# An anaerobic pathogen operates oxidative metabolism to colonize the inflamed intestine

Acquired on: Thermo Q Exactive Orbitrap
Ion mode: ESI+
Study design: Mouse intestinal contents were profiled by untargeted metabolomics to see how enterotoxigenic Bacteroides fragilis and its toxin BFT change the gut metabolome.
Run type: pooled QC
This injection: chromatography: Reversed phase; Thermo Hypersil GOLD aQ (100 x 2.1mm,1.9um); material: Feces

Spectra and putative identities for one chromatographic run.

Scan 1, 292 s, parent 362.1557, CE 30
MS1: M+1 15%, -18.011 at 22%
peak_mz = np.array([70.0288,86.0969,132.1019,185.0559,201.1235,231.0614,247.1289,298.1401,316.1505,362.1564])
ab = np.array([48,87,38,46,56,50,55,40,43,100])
assignment = ["C3H4NO+","C5H12N+","C6H14NO2+","C7H9N2O4+","C9H17N2O3+","C8H11N2O6+","C10H19N2O5+","C13H20N3O5+ (CH2O2 + H2O lost)","C13H22N3O6+ (CH2O2 lost)","C14H24N3O8+ (precursor)"]
Interpretation: Likely formula C14H23N3O8 ([M+H]+, ion C14H24N3O8+). (p = 0.98).
Possible structures for C14H23N3O8 [M+H]+ (probability): 12% Asp-Asp-Ile, CCC(C)C(NC(=O)C(CC(=O)O)NC(=O)C(N)CC(=O)O)C(=O)O; 11% Asp-Asp-Leu, CC(C)CC(NC(=O)C(CC(=O)O)NC(=O)C(N)CC(=O)O)C(=O)O; 77% something else

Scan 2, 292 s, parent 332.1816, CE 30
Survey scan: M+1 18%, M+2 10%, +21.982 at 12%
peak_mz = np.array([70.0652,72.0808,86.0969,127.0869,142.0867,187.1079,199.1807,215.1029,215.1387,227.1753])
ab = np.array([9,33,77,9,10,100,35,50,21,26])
assignment = ["C4H8N+","C4H10N+","C5H12N+","C6H11N2O+","C7H12NO2+","C8H15N2O3+","C11H23N2O+","C9H15N2O4+","C10H19N2O3+","C12H23N2O2+"]
Interpretation: Likely formula C14H25N3O6 ([M+H]+, ion C14H26N3O6+). (p = 0.96).
Possible structures for C14H25N3O6 [M+H]+ (probability): 14% Asp-Val-Val, CC(C)C(NC(=O)C(NC(=O)C(N)CC(=O)O)C(C)C)C(=O)O; 86% something else

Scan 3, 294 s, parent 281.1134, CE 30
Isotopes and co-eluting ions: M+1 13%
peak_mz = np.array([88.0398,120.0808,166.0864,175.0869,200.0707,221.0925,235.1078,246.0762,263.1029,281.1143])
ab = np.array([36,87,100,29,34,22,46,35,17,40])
assignment = ["C3H6NO2+","C8H10N+ phenylalanine immonium","C9H12NO2+ (piece *NC(Cc1ccccc1)C(=O)O)","C10H11N2O+","C12H10NO2+ (CH7NO3 lost)","C11H13N2O3+ (piece *C(N)C(=O)NC(Cc1ccccc1)C(=O)O)","C12H15N2O3+ (CH2O2 lost)","C13H12NO4+ (H2O + NH3 lost)","C13H15N2O4+ (H2O lost)","C13H17N2O5+ (precursor)"]
Interpretation: [M+H]+ of Asp-Phe (C13H16N2O5); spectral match. NC(CC(=O)O)C(=O)NC(Cc1ccccc1)C(=O)O Regioisomers cannot be ruled out by MS2.

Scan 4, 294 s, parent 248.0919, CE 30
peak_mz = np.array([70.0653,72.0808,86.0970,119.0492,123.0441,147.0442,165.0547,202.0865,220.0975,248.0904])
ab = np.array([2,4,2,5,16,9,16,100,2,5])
assignment = ["","","","C8H7O+","C7H7O2+","C9H7O2+","C9H9O3+ (C4H5NO lost)","C12H12NO2+ (CH2O2 lost)","","C13H14NO4+ (precursor)"]
Interpretation: Likely formula C13H13NO4 ([M+H]+, ion C13H14NO4+). Class: Carboxylic acids and derivatives. (p = 0.92).
Possible structures for C13H13NO4 [M+H]+ (probability): 30% 2-(but-2-ynoylamino)-3-(4-hydroxyphenyl)propanoic acid, CC#CC(=O)NC(Cc1ccc(O)cc1)C(=O)O; 70% something else

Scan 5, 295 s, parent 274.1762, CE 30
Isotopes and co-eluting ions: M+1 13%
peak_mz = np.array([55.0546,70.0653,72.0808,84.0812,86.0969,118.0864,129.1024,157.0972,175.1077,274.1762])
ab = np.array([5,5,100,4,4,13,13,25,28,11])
assignment = ["C4H7+","C4H8N+","C4H10N+","","C5H12N+","C5H12NO2+","C6H13N2O+","C7H13N2O2+","C7H15N2O3+ (C5H9NO lost)","C12H24N3O4+ (precursor)"]
Interpretation: Likely formula C12H23N3O4 ([M+H]+, ion C12H24N3O4+). (p = 0.98).
Possible structures for C12H23N3O4 [M+H]+ (probability): 39% Val-Gly-Val, CC(C)C(N)C(=O)NCC(=O)NC(C(=O)O)C(C)C; 4% Gly-Val-Val, CC(C)C(NC(=O)C(NC(=O)CN)C(C)C)C(=O)O; 57% something else

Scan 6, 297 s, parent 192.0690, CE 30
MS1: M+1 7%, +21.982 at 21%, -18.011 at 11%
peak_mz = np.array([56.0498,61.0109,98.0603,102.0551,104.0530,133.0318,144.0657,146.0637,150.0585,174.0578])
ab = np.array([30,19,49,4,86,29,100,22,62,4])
assignment = ["C3H6N+","C2H5S+","C5H8NO+ (C2H6O2S lost)","C4H8NO2+ (C3H6OS lost)","C4H10NS+ (C3H4O3 lost)","C5H9O2S+ (C2H5NO lost)","C6H10NO3+ (CH4S lost)","C6H12NOS+ (CH2O2 lost)","C5H12NO2S+ (C2H2O lost)",""]
Interpretation: [M+H]+, C7H13NO3S, CSCCC(N=C(C)O)C(=O)O, N-acetyl-dl-methionine [level 2] Ambiguous: CCCC(=O)NC(CS)C(=O)O fits too.

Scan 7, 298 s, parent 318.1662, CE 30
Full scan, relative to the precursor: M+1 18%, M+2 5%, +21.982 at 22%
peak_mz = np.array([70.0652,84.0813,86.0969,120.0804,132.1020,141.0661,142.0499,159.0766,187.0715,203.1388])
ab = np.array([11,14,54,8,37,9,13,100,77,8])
assignment = ["C4H8N+","C5H10N+","C5H12N+","C8H10N+","C6H14NO2+","C6H9N2O2+","C6H8NO3+","C6H11N2O3+","C7H11N2O4+","C9H19N2O3+"]
Interpretation: Likely formula C13H23N3O6 ([M+H]+, ion C13H24N3O6+). Class: Polypeptides. (p = 0.96).
Possible structures for C13H23N3O6 [M+H]+ (probability): 18% Asp-Ala-Leu, CC(C)CC(NC(=O)C(C)NC(=O)C(N)CC(=O)O)C(=O)O; 11% Asp-Ala-Ile, CCC(C)C(NC(=O)C(C)NC(=O)C(N)CC(=O)O)C(=O)O; 71% something else

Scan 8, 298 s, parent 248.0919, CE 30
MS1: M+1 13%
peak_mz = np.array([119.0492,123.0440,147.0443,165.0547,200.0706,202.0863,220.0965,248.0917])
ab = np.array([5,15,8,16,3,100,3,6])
assignment = ["C8H7O+","C7H7O2+","C9H7O2+","C9H9O3+ (C4H5NO lost)","","C12H12NO2+ (CH2O2 lost)","","C13H14NO4+ (precursor)"]
Interpretation: Likely formula C13H13NO4 ([M+H]+, ion C13H14NO4+). (p = 0.92).
Possible structures for C13H13NO4 [M+H]+ (probability): 30% 2-(but-2-ynoylamino)-3-(4-hydroxyphenyl)propanoic acid, CC#CC(=O)NC(Cc1ccc(O)cc1)C(=O)O; 70% something else

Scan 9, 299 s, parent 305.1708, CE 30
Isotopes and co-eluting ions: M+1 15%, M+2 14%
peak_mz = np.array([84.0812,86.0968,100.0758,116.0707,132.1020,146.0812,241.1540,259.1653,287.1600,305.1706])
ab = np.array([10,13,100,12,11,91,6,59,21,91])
assignment = ["C5H10N+","C5H12N+","C5H10NO+","C5H10NO2+","C6H14NO2+","C6H12NO3+","C12H21N2O3+ (CH2O2 + H2O lost)","C12H23N2O4+ (CH2O2 lost)","C13H23N2O5+ (H2O lost)","C13H25N2O6+ (precursor)"]
Interpretation: Likely formula C13H24N2O6 ([M+H]+, ion C13H25N2O6+). (p = 0.99).
Possible structures for C13H24N2O6 [M+H]+ (probability): 5% CCC(C)C(NC(=O)C(NC(C)C(=O)O)C(C)O)C(=O)O (in silico); 5% CCC(C)C(NC(=O)C(C)NC(C(=O)O)C(C)O)C(=O)O (in silico); 90% something else

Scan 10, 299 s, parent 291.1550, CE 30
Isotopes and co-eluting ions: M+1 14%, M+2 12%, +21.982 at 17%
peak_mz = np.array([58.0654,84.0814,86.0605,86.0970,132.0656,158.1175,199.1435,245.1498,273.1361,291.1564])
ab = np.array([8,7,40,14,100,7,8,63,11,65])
assignment = ["C3H8N+","C5H10N+","C4H8NO+","C5H12N+","C5H10NO3+","C8H16NO2+","C10H19N2O2+ (C2H4O4 lost)","C11H21N2O4+ (CH2O2 lost)","","C12H23N2O6+ (precursor)"]
Interpretation: Likely formula C12H22N2O6 ([M+H]+, ion C12H23N2O6+). Class: Carboxylic acids and derivatives. (p = 0.99)

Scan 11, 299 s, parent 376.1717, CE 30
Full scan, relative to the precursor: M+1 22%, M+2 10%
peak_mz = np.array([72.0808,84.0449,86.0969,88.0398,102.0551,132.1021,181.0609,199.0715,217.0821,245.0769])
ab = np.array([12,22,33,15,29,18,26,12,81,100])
assignment = ["C4H10N+","C4H6NO+","C5H12N+","C3H6NO2+","C4H8NO2+","C6H14NO2+","C8H9N2O3+","C8H11N2O4+","C8H13N2O5+","C9H13N2O6+"]
Interpretation: Likely formula C15H25N3O8 ([M+H]+, ion C15H26N3O8+). Class: Polypeptides. (p = 0.98).
Possible structures for C15H25N3O8 [M+H]+ (probability): 10% Asp-Glu-Leu, CC(C)CC(NC(=O)C(CCC(=O)O)NC(=O)C(N)CC(=O)O)C(=O)O; 7% Asp-Glu-Ile, CCC(C)C(NC(=O)C(CCC(=O)O)NC(=O)C(N)CC(=O)O)C(=O)O; 4% Glu-Asp-Ile, CCC(C)C(NC(=O)C(CC(=O)O)NC(=O)C(N)CCC(=O)O)C(=O)O; 79% something else

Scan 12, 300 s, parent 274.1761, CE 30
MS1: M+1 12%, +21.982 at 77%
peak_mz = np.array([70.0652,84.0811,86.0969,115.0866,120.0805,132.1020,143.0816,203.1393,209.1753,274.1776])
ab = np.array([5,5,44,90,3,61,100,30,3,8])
assignment = ["C4H8N+","C5H10N+","C5H12N+","C5H11N2O+","","C6H14NO2+","C6H11N2O2+","C9H19N2O3+ (C3H5NO lost)","","C12H24N3O4+ (precursor)"]
Interpretation: Likely formula C12H23N3O4 ([M+H]+, ion C12H24N3O4+). (p = 1.00).
Possible structures for C12H23N3O4 [M+H]+ (probability): 19% Ala-Ala-Leu, CC(C)CC(NC(=O)C(C)NC(=O)C(C)N)C(=O)O; 14% Ala-Ala-Ile, CCC(C)C(NC(=O)C(C)NC(=O)C(C)N)C(=O)O; 67% something else

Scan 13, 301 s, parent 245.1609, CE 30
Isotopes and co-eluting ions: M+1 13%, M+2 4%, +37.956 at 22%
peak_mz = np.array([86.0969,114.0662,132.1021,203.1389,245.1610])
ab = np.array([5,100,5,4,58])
assignment = ["C5H12N+","C4H8N3O+","C6H14NO2+","","C10H21N4O3+ (precursor)"]
Interpretation: Likely formula C10H20N4O3 ([M+H]+, ion C10H21N4O3+). (p = 0.99).
Possible structures for C10H20N4O3 [M+H]+ (probability): 11% CCC(C)C(NC(=O)CN(C)C(=N)N)C(=O)O; 10% CC(C)CC(NC(=O)CN(C)C(=N)N)C(=O)O; 79% something else

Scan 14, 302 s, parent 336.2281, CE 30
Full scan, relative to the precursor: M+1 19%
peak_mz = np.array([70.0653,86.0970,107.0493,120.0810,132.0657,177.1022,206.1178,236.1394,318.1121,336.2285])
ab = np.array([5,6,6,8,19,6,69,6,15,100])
assignment = ["C4H8N+","C5H12N+","C7H7O+","C8H10N+","C5H10NO3+","C10H13N2O+","C12H16NO2+","C12H18N3O2+","","C18H30N3O3+ (precursor)"]
Interpretation: Likely formula C18H29N3O3 ([M+H]+, ion C18H30N3O3+). (p = 0.77)

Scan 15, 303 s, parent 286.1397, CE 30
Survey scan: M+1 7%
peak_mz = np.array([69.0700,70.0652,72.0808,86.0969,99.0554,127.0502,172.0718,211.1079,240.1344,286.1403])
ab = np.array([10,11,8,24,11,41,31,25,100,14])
assignment = ["C5H9+","C4H8N+","C4H10N+","C5H12N+","C4H7N2O+","C5H7N2O2+","C6H10N3O3+","C10H15N2O3+ (C2H5NO2 lost)","C11H18N3O3+ (CH2O2 lost)","C12H20N3O5+ (precursor)"]
Interpretation: Tentative composition C12H20N3O5+. (p = 0.78)

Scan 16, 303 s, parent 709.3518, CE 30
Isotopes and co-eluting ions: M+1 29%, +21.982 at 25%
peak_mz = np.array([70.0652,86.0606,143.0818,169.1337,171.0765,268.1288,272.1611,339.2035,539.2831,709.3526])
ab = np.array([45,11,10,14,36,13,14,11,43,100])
assignment = ["C4H8N+","C4H8NO+","C6H11N2O2+","C9H17N2O+","C7H11N2O3+","C12H18N3O4+","","","C24H39N6O8+","C31H49N8O11+ (precursor)"]
Interpretation: Likely formula C31H48N8O11 ([M+H]+, ion C31H49N8O11+). (p = 0.93)

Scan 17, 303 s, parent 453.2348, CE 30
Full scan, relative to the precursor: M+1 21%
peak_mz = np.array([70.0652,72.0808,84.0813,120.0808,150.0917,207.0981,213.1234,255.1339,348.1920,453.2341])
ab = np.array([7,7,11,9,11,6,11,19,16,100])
assignment = ["C4H8N+","C4H10N+","C5H10N+","C8H10N+","C9H12NO+","C7H15N2O5+","C10H17N2O3+","C12H19N2O4+","C18H26N3O4+","C21H33N4O7+ (precursor)"]
Interpretation: Likely formula C21H32N4O7 ([M+H]+, ion C21H33N4O7+). (p = 0.96)

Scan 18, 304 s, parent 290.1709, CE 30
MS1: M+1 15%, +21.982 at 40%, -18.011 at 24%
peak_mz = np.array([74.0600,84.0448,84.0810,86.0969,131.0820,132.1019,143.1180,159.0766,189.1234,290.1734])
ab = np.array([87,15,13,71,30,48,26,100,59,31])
assignment = ["C3H8NO+","C4H6NO+","C5H10N+","C5H12N+","C5H11N2O2+","C6H14NO2+","C7H15N2O+","C6H11N2O3+","C8H17N2O3+","C12H24N3O5+ (precursor)"]
Interpretation: Likely formula C12H23N3O5 ([M+H]+, ion C12H24N3O5+). (p = 0.99).
Possible structures for C12H23N3O5 [M+H]+ (probability): 29% Thr-Gly-Leu, CC(C)CC(NC(=O)CNC(=O)C(N)C(C)O)C(=O)O; 13% Thr-Gly-Ile, CCC(C)C(NC(=O)CNC(=O)C(N)C(C)O)C(=O)O; 58% something else

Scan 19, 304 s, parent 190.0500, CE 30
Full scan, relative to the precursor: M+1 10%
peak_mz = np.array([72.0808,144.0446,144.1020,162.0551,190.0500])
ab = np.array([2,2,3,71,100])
assignment = ["","","","C9H8NO2+ (CO lost)","C10H8NO3+ (precursor)"]
Interpretation: Ion formula C10H8NO3+; adduct and structure open. (p = 0.99)

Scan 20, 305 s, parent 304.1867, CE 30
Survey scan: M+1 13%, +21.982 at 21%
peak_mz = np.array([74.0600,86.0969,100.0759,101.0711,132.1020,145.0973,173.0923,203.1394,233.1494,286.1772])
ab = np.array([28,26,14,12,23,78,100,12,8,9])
assignment = ["C3H8NO+","C5H12N+","C5H10NO+","C4H9N2O+","C6H14NO2+","C6H13N2O2+","C7H13N2O3+","C9H19N2O3+","C10H21N2O4+ (C3H5NO lost)","C13H24N3O4+ (H2O lost)"]
Interpretation: Likely formula C13H25N3O5 ([M+H]+, ion C13H26N3O5+). (p = 0.99).
Possible structures for C13H25N3O5 [M+H]+ (probability): 11% Ala-Thr-Leu, CC(C)CC(NC(=O)C(NC(=O)C(C)N)C(C)O)C(=O)O; 6% Thr-Ala-Leu, CC(C)CC(NC(=O)C(C)NC(=O)C(N)C(C)O)C(=O)O; 4% Ala-Thr-Ile, CCC(C)C(NC(=O)C(NC(=O)C(C)N)C(C)O)C(=O)O; 79% something else

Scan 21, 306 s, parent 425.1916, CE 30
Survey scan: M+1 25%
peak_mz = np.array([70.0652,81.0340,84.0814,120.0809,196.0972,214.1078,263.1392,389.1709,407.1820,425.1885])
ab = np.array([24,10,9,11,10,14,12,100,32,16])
assignment = ["C4H8N+","C5H5O+","C5H10N+","C8H10N+","C10H14NO3+","C10H16NO4+","C14H19N2O3+","C20H25N2O6+ (2 H2O lost)","C20H27N2O7+ (H2O lost)","C20H29N2O8+ (precursor)"]
Interpretation: Likely formula C20H28N2O8 ([M+H]+, ion C20H29N2O8+). (p = 0.99).
Possible structures for C20H28N2O8 [M+H]+ (probability): 10% O=C(O)C(Cc1ccccc1)NC(=O)C1CCCN1CC(=O)C(O)C(O)C(O)CO (in silico); 9% O=C(O)C(Cc1ccccc1)NC(=O)C1CCCN1CC1(O)OC(CO)C(O)C1O (in silico); 81% something else

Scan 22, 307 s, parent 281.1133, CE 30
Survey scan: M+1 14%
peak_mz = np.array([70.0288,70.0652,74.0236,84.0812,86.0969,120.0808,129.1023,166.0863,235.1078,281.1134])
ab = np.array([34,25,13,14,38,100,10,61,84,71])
assignment = ["C3H4NO+","C4H8N+","C2H4NO2+","C5H10N+","C5H12N+","C8H10N+","C6H13N2O+","C9H12NO2+","C12H15N2O3+ (CH2O2 lost)","C13H17N2O5+ (precursor)"]
Interpretation: Ion formula C13H17N2O5+; adduct and structure open. Class: Carboxylic acids and derivatives. (p = 1.00)

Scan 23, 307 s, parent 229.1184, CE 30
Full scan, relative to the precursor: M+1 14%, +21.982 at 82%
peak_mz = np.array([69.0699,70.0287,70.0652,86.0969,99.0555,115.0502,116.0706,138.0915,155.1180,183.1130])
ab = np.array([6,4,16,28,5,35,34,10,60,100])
assignment = ["C5H9+","C3H4NO+","C4H8N+","C5H12N+","C4H7N2O+","C4H7N2O2+","C5H10NO2+","C8H12NO+ (C2H5NO3 lost)","C8H15N2O+ (C2H2O3 lost)","C9H15N2O2+ (CH2O2 lost)"]
Interpretation: Likely formula C10H16N2O4 ([M+H]+, ion C10H17N2O4+). Class: Carboxylic acids and derivatives. (p = 0.96)

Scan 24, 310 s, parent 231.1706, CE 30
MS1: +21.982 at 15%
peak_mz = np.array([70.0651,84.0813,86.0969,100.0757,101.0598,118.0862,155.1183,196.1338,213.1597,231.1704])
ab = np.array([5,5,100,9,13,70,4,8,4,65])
assignment = ["C4H8N+","C5H10N+","C5H12N+","C5H10NO+","C5H9O2+","C5H12NO2+","C8H15N2O+ (C3H8O2 lost)","C11H18NO2+ (H2O + NH3 lost)","C11H21N2O2+ (H2O lost)","C11H23N2O3+ (precursor)"]
Interpretation: Likely formula C11H22N2O3 ([M+H]+, ion C11H23N2O3+). Class: Carboxylic acids and derivatives. (p = 0.97)

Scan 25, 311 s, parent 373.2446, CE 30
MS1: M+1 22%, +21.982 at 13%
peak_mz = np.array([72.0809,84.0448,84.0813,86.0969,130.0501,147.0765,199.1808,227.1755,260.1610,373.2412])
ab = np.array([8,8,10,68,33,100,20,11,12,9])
assignment = ["C4H10N+","C4H6NO+","C5H10N+","C5H12N+","C5H8NO3+","C5H11N2O3+","C11H23N2O+","C12H23N2O2+","C11H22N3O4+","C17H33N4O5+ (precursor)"]
Interpretation: Likely formula C17H32N4O5 ([M+H]+, ion C17H33N4O5+). (p = 0.97)

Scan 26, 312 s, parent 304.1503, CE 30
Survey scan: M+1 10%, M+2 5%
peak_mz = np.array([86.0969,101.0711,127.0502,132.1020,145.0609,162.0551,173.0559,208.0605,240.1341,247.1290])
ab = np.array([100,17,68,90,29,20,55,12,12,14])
assignment = ["C5H12N+","C4H9N2O+","C5H7N2O2+","C6H14NO2+","C5H9N2O3+","C9H8NO2+","C6H9N2O4+","C10H10NO4+ (C2H12N2O2 lost)","C11H18N3O3+ (CH2O2 + H2O lost)","C10H19N2O5+ (C2H3NO lost)"]
Interpretation: Likely formula C12H21N3O6 ([M+H]+, ion C12H22N3O6+). (p = 0.96).
Possible structures for C12H21N3O6 [M+H]+ (probability): 11% Gly-Asp-Leu, CC(C)CC(NC(=O)C(CC(=O)O)NC(=O)CN)C(=O)O; 11% Gly-Asp-Ile, CCC(C)C(NC(=O)C(CC(=O)O)NC(=O)CN)C(=O)O; 78% something else

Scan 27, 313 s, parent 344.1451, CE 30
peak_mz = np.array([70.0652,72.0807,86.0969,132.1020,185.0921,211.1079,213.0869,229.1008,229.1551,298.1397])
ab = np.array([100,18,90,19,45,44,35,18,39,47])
assignment = ["C4H8N+","C4H10N+","C5H12N+","C6H14NO2+","C8H13N2O3+","C10H15N2O3+","C9H13N2O4+","","C11H21N2O3+","C13H20N3O5+ (CH2O2 lost)"]
Interpretation: Ion formula C14H22N3O7+; adduct and structure open. This ion alone may not settle the call. (p = 0.94)

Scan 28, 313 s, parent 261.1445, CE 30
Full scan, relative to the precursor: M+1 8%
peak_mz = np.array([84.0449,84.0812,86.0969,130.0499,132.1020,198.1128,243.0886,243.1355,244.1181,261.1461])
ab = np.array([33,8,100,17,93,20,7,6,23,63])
assignment = ["C4H6NO+","","C5H12N+","C5H8NO3+","C6H14NO2+","C10H16NO3+ (CH5NO2 lost)","","","C11H18NO5+ (NH3 lost)","C11H21N2O5+ (precursor)"]
Interpretation: C11H20N2O5, seen as [M+H]+. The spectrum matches gamma-Glutamylleucine, CC(C)CC(NC(=O)CCC(N)C(=O)O)C(=O)O (MSI level 2). Regioisomers cannot be ruled out by MS2.

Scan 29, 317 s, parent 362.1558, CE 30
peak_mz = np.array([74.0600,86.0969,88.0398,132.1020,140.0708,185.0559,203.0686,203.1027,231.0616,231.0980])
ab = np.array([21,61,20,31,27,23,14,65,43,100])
assignment = ["C3H8NO+","C5H12N+","C3H6NO2+","C6H14NO2+","C7H10NO2+","C7H9N2O4+","","C8H15N2O4+","C8H11N2O6+","C9H15N2O5+"]
Interpretation: Likely formula C14H23N3O8 ([M+H]+, ion C14H24N3O8+). (p = 1.00).
Possible structures for C14H23N3O8 [M+H]+ (probability): 5% Asp-Asp-Ile, CCC(C)C(NC(=O)C(CC(=O)O)NC(=O)C(N)CC(=O)O)C(=O)O; 5% Asp-Asp-Leu, CC(C)CC(NC(=O)C(CC(=O)O)NC(=O)C(N)CC(=O)O)C(=O)O; 90% something else

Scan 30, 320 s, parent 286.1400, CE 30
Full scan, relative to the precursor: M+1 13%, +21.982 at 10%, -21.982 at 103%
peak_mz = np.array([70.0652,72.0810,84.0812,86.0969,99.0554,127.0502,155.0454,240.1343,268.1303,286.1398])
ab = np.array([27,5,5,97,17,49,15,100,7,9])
assignment = ["C4H8N+","C4H10N+","C5H10N+","C5H12N+","C4H7N2O+","C5H7N2O2+","C6H7N2O3+","C11H18N3O3+ (CH2O2 lost)","C12H18N3O4+ (H2O lost)","C12H20N3O5+ (precursor)"]
Interpretation: Tentative composition C12H20N3O5+. (p = 0.78)
